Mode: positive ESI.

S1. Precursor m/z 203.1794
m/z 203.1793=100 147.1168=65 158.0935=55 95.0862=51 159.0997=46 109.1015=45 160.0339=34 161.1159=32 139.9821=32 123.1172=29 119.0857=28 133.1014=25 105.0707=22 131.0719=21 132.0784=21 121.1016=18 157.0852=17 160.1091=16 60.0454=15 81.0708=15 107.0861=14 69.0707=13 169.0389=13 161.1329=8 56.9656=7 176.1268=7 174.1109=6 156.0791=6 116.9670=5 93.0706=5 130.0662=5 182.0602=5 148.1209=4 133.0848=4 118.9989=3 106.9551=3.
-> Ion formula C15H23+; adduct and structure open. Confidence 0.97. RT 548 s.

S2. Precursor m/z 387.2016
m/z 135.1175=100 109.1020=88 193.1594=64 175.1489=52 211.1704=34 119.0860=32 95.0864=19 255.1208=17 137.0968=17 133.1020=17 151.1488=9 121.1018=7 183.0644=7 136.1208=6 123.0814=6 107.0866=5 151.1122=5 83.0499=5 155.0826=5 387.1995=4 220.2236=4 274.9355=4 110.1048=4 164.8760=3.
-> Ion C19H31O8+, likely [M+H]+ of C19H30O8; structure open. Confidence 0.92. RT 550 s.

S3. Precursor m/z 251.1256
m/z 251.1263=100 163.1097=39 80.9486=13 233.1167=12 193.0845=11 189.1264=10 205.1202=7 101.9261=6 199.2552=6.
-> Main product ions: 233.1167 C12H18NaO3+, 193.0845 C9H14NaO3+, 189.1264 C11H18NaO+, 163.1097 C9H16NaO+. Ion C12H20NaO4+, likely [M+Na]+ of C12H20O4; structure open. Confidence 0.93. RT 559 s.

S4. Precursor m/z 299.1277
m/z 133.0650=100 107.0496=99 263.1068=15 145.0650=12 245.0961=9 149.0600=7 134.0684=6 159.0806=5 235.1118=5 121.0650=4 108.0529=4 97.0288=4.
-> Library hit: Enterolactone; C18H18O4; [M+H]+; O=C1OCC(Cc2cccc(O)c2)C1Cc1cccc(O)c1. Compound class: Furanoid lignans. RT 580 s.

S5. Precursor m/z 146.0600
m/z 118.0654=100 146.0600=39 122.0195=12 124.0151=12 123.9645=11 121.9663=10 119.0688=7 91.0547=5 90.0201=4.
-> Ion formula C9H8NO+; adduct and structure open. Class: Indoles and derivatives. Confidence 1.00. RT 584 s.

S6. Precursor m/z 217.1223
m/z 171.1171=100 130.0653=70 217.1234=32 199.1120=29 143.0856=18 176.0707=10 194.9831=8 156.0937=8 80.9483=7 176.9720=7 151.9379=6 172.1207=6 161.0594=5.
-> Main product ions: 199.1120 C14H15O+, 171.1171 C13H15+, 161.0594 C10H9O2+, 143.0856 C11H11+. Ion formula C14H17O2+; adduct and structure open. Confidence 0.98. RT 592 s.
Chance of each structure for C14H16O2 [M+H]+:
  Acylfulvene, CC1=CC2=C(C)C3(CC3)C(C)(O)C(=O)C2=C1, p=0.13
  something else, p=0.87

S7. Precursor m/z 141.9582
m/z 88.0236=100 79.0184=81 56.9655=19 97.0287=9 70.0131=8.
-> Not annotated. RT 595 s.

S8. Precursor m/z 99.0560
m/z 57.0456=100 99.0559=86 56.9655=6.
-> Ion C4H7N2O+, likely [M+H]+ of C4H6N2O; structure open. Confidence 0.95. RT 597 s.
Chance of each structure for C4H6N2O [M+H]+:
  3,5-dimethyl-1,2,4-oxadiazole, Cc1noc(C)n1, p=0.12
  something else, p=0.88

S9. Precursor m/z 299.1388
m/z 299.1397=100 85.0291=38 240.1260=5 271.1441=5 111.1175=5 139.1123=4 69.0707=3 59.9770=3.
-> Level 4: C17H18N2O3 | [M+H]+. RT 604 s.

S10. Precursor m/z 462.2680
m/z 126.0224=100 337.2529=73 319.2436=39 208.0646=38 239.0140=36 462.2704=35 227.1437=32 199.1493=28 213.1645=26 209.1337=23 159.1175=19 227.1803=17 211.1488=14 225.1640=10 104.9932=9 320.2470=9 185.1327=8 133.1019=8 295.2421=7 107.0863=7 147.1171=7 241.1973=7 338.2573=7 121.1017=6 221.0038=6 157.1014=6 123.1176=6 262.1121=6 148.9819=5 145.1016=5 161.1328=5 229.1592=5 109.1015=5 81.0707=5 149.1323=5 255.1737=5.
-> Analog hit: Taurodeoxycholic acid | CC(CCC(=O)NCCS(=O)(=O)O)C1CCC2C3CCC4CC(O)CCC4(C)C3CC(O)C12C | [M+H-2H2O]+ | delta -2.0157 | -H2. 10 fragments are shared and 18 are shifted. Ion formula C26H40NO4S+. The formula is firmer than the structure. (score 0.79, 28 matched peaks). RT 608 s.

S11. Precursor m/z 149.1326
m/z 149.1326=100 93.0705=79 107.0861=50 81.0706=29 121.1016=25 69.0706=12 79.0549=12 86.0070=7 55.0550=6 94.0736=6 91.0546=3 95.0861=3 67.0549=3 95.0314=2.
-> Ion formula C11H17+; adduct and structure open. Confidence 1.00. RT 608 s.

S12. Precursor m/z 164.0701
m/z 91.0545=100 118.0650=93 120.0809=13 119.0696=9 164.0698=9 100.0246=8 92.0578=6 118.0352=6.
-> Ion formula C9H10NO2+; adduct and structure open. Confidence 1.00. RT 618 s.

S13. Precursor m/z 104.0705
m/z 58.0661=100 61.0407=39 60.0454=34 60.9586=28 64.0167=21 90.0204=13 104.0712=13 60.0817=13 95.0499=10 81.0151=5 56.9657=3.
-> Ion C4H10NO2+, likely [M+H]+ of C4H9NO2; structure open. Confidence 0.99. RT 619 s.
Chance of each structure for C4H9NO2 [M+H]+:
  2-aminobutyric acid, CCC(N)C(=O)O, p=0.23
  Dimethylglycine, CN(C)CC(=O)O, p=0.05
  N-Methyl-alanine, CNC(C)C(=O)O, p=0.04
  N-Ethylglycine, CCNCC(=O)O, p=0.04
  something else, p=0.64

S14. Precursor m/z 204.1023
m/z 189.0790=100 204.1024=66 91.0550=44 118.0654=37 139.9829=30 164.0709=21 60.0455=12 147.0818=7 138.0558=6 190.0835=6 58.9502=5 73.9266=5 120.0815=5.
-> Assigned ions: 164.0709 C9H10NO2+, 118.0654 C8H8N+, 91.0550 C7H7+, 60.0455 C2H6NO+. Ion C12H14NO2+, likely [M+H]+ of C12H13NO2; structure open. Confidence 0.82. RT 619 s.

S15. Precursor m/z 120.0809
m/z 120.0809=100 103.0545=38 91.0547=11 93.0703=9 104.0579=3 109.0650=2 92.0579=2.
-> Ion formula C8H10N+; adduct and structure open. Confidence 1.00. RT 620 s.

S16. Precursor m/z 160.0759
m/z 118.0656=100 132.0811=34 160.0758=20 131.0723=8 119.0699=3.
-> Ion formula C10H10NO+; adduct and structure open. Class: Indoles and derivatives. Confidence 1.00. RT 623 s.

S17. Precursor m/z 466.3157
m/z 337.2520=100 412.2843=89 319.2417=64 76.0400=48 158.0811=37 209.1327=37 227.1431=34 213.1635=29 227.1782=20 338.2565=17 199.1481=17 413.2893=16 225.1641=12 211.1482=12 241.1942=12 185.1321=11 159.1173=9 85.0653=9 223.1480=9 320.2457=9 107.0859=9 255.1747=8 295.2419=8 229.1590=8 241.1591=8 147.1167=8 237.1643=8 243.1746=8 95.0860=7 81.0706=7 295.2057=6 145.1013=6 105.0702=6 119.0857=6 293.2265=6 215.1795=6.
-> Main product ions: 337.2520 C24H33O+, 319.2417 C24H31+. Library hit: glycocholic acid; C26H43NO6; [M+H]+; C(C)(CCC(=O)NCC(=O)O)C1CCC2C3C(O)CC4CC(O)CCC4(C)C3CC(O)C12C. No standard was run, so an isomer is possible. Belongs to Lipids and lipid-like molecules / Steroids and steroid derivatives. RT 630 s.

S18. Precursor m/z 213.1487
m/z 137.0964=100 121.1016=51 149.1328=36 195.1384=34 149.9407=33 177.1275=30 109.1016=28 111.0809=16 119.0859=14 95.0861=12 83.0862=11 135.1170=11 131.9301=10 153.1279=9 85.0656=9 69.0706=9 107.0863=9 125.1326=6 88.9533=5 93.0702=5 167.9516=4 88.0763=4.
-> Assigned ions: 137.0964 C9H13O+, 121.1016 C9H13+. Ion formula C12H21O3+; adduct and structure open. Confidence 1.00. RT 634 s.

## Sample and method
Sample origin: Equus caballus
Material: blood plasma
Method: dd-MS2 acquisition
Health: equine metabolic syndrome
Project: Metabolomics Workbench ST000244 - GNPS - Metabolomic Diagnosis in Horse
